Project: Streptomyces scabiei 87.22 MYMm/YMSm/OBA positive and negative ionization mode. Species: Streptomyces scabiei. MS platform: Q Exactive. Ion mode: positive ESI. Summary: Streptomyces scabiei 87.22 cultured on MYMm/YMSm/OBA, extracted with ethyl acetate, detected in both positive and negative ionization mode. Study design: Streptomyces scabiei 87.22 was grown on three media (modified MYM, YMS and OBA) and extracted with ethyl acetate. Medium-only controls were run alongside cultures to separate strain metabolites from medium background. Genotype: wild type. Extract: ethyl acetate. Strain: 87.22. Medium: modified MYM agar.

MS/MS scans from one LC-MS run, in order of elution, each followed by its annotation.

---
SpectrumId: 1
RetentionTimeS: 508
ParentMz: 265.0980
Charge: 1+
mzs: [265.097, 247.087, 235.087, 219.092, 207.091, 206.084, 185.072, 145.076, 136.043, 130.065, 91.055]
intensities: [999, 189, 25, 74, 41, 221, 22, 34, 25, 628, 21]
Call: Ion C16H13N2O2+, likely [M+H]+ of C16H12N2O2; structure open. Estimated probability 0.94.
Fragment ions: 265.097 precursor; 247.087 C16H11N2O+ (loss of H2O); 235.087 C15H11N2O+ (loss of CH2O); 219.092 C15H11N2+ (loss of CH2O2); 207.091 C14H11N2+ (loss of C2H2O2); 206.084 C14H10N2+•; 145.076 C9H9N2+; 130.065 C9H8N+
Chance of each structure for C16H12N2O2 [M+H]+: 0.35 Perlolyrine, OCc1ccc(-c2nccc3c2[nH]c2ccccc23)o1; 0.04 O=Cc1ccc2n(c1=O)CCc1c-2[nH]c2ccccc12; 0.03 OCc1ccc(-c2nccc3[nH]c4ccccc4c23)o1; 0.58 not listed

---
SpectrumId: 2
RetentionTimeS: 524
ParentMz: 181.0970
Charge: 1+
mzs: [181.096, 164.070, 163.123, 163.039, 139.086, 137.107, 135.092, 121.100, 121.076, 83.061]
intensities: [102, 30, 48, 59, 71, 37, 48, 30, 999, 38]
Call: Composition C9H13N2O2+; not identified further. May be an in-source fragment. Estimated probability 0.99.
Fragment ions: 181.096 precursor; 139.086 C7H11N2O+ (loss of C2H2O); 135.092 C8H11N2+ (loss of CH2O2); 121.076 C7H9N2+ (loss of C2H4O2)

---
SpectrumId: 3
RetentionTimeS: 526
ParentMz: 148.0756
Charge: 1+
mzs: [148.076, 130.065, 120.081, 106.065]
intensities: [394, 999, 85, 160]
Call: Ion C9H10NO+, likely [M+H]+ of C9H9NO; structure open. Estimated probability 0.75.
Fragment ions: 148.076 precursor; 130.065 C9H8N+ (loss of H2O); 120.081 C8H10N+ (loss of CO); 106.065 C7H8N+ (loss of C2H2O)
